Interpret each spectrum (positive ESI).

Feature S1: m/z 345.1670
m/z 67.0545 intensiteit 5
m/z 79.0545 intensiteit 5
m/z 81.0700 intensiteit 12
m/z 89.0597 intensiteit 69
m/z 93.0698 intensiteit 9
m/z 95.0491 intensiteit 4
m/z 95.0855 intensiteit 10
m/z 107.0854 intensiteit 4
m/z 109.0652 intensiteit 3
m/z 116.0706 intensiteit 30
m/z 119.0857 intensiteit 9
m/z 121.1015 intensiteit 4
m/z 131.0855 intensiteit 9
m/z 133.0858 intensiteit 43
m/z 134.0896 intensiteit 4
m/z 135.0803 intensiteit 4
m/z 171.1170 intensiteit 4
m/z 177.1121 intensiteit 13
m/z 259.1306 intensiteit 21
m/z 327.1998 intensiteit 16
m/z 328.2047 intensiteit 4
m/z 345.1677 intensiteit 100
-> Ion formula C18H26NaO5+; adduct and structure open. Another ion of the same compound would help confirm this. Eluted at 3.3 min.
Assigned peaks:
- m/z 345.1677 C18H26NaO5+ precursor
- m/z 259.1306 C14H20NaO3+ loss of C4H6O2
- m/z 171.1170 C13H15+
- m/z 135.0803 C9H11O+
- m/z 131.0855 C10H11+
- m/z 121.1015 C9H13+
- m/z 119.0857 C9H11+
- m/z 109.0652 C7H9O+
- m/z 107.0854 C8H11+
- m/z 95.0855 C7H11+
- m/z 95.0491 C6H7O+
- m/z 93.0698 C7H9+
- m/z 81.0700 C6H9+
- m/z 79.0545 C6H7+
- m/z 67.0545 C5H7+

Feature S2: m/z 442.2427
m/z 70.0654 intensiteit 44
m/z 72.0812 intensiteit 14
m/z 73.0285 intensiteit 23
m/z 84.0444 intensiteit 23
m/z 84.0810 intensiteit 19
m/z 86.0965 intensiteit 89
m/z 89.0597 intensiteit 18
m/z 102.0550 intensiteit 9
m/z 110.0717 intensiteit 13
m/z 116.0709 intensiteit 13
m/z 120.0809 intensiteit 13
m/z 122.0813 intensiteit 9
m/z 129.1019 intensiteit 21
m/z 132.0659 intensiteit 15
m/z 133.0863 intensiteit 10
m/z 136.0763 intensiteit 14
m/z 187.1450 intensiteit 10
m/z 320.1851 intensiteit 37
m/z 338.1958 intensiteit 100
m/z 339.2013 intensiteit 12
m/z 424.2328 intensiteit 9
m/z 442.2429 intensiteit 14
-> The ion is best explained as C22H36NO8+. Eluted at 2.1 min.
Assigned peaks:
- m/z 442.2429 C22H36NO8+ precursor
- m/z 424.2328 C22H34NO7+ loss of H2O
- m/z 338.1958 C18H28NO5+
- m/z 320.1851 C18H26NO4+
- m/z 136.0763 C8H10NO+
- m/z 133.0863 C6H13O3+
- m/z 132.0659 C5H10NO3+
- m/z 122.0813 C4H12NO3+
- m/z 120.0809 C8H10N+
- m/z 116.0709 C5H10NO2+
- m/z 102.0550 C4H8NO2+
- m/z 89.0597 C4H9O2+
- m/z 86.0965 C5H12N+
- m/z 84.0810 C5H10N+
- m/z 84.0444 C4H6NO+
- m/z 73.0285 C3H5O2+
- m/z 72.0812 C4H10N+
- m/z 70.0654 C4H8N+

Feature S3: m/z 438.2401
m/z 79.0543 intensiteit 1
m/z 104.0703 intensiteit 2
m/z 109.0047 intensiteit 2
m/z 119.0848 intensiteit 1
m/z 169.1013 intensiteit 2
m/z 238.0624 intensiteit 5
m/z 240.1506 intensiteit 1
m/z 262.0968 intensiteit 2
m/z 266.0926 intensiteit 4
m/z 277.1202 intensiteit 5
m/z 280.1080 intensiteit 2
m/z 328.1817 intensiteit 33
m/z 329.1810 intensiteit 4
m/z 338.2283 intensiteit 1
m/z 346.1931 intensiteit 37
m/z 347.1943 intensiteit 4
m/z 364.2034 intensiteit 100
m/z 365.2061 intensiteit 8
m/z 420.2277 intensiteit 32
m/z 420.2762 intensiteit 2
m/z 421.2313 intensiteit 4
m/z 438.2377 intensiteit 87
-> Not annotated. Eluted at 3.0 min.

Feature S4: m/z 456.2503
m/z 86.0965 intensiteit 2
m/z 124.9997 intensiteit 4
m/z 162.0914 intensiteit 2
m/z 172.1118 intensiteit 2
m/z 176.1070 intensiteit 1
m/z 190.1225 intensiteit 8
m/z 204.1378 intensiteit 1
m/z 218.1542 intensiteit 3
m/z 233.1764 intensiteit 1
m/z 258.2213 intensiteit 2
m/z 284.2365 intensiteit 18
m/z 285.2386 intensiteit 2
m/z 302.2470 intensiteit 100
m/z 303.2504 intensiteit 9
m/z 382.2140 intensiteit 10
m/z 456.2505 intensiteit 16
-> No annotation. Eluted at 3.1 min.

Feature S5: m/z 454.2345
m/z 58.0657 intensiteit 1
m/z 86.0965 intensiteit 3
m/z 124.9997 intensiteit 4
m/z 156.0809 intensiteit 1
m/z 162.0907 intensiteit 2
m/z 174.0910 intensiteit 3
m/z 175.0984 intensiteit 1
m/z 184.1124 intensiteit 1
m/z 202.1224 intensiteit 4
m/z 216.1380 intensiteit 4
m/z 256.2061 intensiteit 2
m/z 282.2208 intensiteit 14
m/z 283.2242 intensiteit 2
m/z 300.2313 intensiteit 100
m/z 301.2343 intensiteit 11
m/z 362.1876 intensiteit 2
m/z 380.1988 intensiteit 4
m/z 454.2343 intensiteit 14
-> No confident match or formula. Eluted at 3.0 min.

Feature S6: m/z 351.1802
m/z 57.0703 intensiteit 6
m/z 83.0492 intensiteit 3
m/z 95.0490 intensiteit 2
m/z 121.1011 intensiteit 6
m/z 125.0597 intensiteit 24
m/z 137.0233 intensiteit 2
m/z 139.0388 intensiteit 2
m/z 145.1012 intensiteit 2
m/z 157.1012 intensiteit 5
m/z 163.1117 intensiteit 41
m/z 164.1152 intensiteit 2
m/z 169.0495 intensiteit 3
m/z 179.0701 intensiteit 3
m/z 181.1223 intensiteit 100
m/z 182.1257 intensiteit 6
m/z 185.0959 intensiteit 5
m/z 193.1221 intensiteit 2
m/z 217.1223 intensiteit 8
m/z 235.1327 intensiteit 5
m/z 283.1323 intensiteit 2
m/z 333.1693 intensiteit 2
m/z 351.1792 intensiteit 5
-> Tentative composition C19H27O6+. Eluted at 2.9 min.
Assigned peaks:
- m/z 351.1792 C19H27O6+ precursor
- m/z 235.1327 C14H19O3+
- m/z 217.1223 C14H17O2+
- m/z 185.0959 C13H13O+
- m/z 181.1223 C11H17O2+
- m/z 163.1117 C11H15O+
- m/z 157.1012 C12H13+
- m/z 125.0597 C7H9O2+
- m/z 121.1011 C9H13+
- m/z 57.0703 C4H9+

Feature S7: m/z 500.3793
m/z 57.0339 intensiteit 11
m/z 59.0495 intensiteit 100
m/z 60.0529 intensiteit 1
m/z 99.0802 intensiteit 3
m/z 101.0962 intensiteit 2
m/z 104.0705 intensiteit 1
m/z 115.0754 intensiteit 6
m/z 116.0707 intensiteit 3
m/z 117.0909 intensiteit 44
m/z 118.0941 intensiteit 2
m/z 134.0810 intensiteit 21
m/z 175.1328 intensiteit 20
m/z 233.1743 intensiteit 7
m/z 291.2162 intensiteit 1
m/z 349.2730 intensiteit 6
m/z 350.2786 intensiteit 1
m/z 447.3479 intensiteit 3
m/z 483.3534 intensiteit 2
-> Ion formula C24H54NO9+; adduct and structure open. Likely class: Organooxygen compounds. Eluted at 3.2 min.
Assigned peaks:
- m/z 233.1743 C12H25O4+
- m/z 175.1328 C9H19O3+
- m/z 117.0909 C6H13O2+
- m/z 115.0754 C6H11O2+
- m/z 59.0495 C3H7O+
- m/z 57.0339 C3H5O+

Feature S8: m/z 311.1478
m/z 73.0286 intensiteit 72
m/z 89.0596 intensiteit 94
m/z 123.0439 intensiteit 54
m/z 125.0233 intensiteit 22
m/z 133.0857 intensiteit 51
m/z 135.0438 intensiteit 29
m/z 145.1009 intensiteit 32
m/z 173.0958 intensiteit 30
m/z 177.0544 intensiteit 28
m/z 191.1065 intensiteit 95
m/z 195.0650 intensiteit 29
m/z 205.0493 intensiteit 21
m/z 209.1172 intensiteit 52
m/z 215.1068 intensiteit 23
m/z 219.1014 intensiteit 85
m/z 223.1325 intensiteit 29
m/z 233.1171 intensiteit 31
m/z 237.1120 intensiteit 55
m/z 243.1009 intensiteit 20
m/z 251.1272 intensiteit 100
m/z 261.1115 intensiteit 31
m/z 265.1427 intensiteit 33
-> Likely formula C16H22O6 ([M+H]+, ion C16H23O6+). Eluted at 2.4 min.
Assigned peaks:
- m/z 265.1427 C15H21O4+ loss of CH2O2
- m/z 261.1115 C15H17O4+ loss of CH6O2
- m/z 251.1272 C14H19O4+ loss of C2H4O2
- m/z 243.1009 C15H15O3+ loss of CH8O3
- m/z 237.1120 C13H17O4+ loss of C3H6O2
- m/z 233.1171 C14H17O3+ loss of C2H6O3
- m/z 223.1325 C13H19O3+ loss of C3H4O3
- m/z 219.1014 C13H15O3+ loss of C3H8O3
- m/z 215.1068 C14H15O2+ loss of C2H8O4
- m/z 209.1172 C12H17O3+
- m/z 195.0650 C10H11O4+
- m/z 191.1065 C12H15O2+
- m/z 177.0544 C10H9O3+
- m/z 173.0958 C12H13O+
- m/z 145.1009 C11H13+
- m/z 135.0438 C8H7O2+
- m/z 133.0857 C6H13O3+
- m/z 125.0233 C6H5O3+
- m/z 123.0439 C7H7O2+
- m/z 89.0596 C4H9O2+
- m/z 73.0286 C3H5O2+

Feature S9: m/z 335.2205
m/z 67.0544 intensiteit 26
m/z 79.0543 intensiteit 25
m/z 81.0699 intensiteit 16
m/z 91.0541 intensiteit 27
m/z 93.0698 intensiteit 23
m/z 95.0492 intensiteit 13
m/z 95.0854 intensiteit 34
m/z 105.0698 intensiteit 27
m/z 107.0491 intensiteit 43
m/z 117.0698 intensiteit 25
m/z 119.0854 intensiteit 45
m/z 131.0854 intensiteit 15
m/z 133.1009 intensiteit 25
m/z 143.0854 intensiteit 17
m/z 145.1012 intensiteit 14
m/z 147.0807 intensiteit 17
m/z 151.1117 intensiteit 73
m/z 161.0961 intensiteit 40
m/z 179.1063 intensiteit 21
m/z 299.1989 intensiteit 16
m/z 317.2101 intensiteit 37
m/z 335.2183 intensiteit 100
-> No confident match or formula. Eluted at 3.5 min.

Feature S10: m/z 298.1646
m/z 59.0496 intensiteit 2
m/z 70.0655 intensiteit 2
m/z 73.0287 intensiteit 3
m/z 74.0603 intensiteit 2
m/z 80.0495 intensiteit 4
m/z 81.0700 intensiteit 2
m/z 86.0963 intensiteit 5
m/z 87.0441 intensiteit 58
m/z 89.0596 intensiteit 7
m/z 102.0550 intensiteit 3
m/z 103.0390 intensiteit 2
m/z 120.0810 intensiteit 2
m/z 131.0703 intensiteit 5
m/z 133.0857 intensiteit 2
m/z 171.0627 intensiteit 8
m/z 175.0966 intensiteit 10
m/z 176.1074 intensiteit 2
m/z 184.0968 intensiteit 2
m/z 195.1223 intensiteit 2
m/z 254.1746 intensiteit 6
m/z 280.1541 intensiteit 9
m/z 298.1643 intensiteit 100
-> Tentative composition C15H24NO5+. Eluted at 2.2 min.
Assigned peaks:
- m/z 298.1643 C15H24NO5+ precursor
- m/z 280.1541 C15H22NO4+ loss of H2O
- m/z 254.1746 C14H24NO3+ loss of CO2
- m/z 184.0968 C9H14NO3+
- m/z 175.0966 C8H15O4+
- m/z 133.0857 C6H13O3+
- m/z 131.0703 C6H11O3+
- m/z 102.0550 C4H8NO2+
- m/z 89.0596 C4H9O2+
- m/z 87.0441 C4H7O2+
- m/z 86.0963 C5H12N+
- m/z 80.0495 C5H6N+
- m/z 73.0287 C3H5O2+

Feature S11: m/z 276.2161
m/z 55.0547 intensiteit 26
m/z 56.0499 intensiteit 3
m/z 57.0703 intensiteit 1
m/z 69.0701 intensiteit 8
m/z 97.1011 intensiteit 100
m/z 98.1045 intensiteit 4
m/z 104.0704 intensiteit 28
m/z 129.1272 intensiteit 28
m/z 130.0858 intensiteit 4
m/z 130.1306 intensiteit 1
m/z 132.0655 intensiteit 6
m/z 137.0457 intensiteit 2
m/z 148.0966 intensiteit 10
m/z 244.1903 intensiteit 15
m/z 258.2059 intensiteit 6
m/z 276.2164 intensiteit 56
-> Ion formula C14H30NO4+; adduct and structure open. Eluted at 2.7 min.
Assigned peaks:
- m/z 276.2164 C14H30NO4+ precursor
- m/z 258.2059 C14H28NO3+ loss of H2O
- m/z 244.1903 C13H26NO3+ loss of CH4O
- m/z 148.0966 C6H14NO3+
- m/z 132.0655 C5H10NO3+
- m/z 129.1272 C8H17O+
- m/z 104.0704 C4H10NO2+
- m/z 97.1011 C7H13+
- m/z 69.0701 C5H9+
- m/z 55.0547 C4H7+

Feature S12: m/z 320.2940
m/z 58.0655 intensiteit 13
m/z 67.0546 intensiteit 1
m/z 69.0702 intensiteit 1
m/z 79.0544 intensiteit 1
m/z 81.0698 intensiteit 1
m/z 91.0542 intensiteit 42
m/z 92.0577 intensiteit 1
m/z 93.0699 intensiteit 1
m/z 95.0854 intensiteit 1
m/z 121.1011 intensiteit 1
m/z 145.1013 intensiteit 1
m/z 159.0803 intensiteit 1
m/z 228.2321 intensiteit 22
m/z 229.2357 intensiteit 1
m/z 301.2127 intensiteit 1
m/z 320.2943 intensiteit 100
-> Likely formula C21H38NO ([M]+, ion C21H38NO+). Likely class: Benzene and substituted derivatives. Eluted at 3.1 min.
Assigned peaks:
- m/z 320.2943 C21H38NO+ precursor
- m/z 228.2321 C14H30NO+ loss of C7H8
- m/z 91.0542 C7H7+
- m/z 58.0655 C3H8N+
Structure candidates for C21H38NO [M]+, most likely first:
- 0.48 benzyl-(12-hydroxydodecyl)-dimethylazanium, C[N+](C)(CCCCCCCCCCCCO)Cc1ccccc1
- 0.12 benzyl-(2-hydroxydodecyl)-dimethylazanium, CCCCCCCCCCC(O)C[N+](C)(C)Cc1ccccc1
- 0.10 benzyl-(11-hydroxydodecyl)-dimethylazanium, CC(O)CCCCCCCCCC[N+](C)(C)Cc1ccccc1
- 0.30 none of these

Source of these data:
Source given for the study: environmental samples
Instrument: Q Exactive
Preparation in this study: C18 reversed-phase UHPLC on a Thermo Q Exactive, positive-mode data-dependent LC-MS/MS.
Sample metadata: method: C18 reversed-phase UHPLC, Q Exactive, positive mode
Data set: EMP 500 Metabolomics
Repository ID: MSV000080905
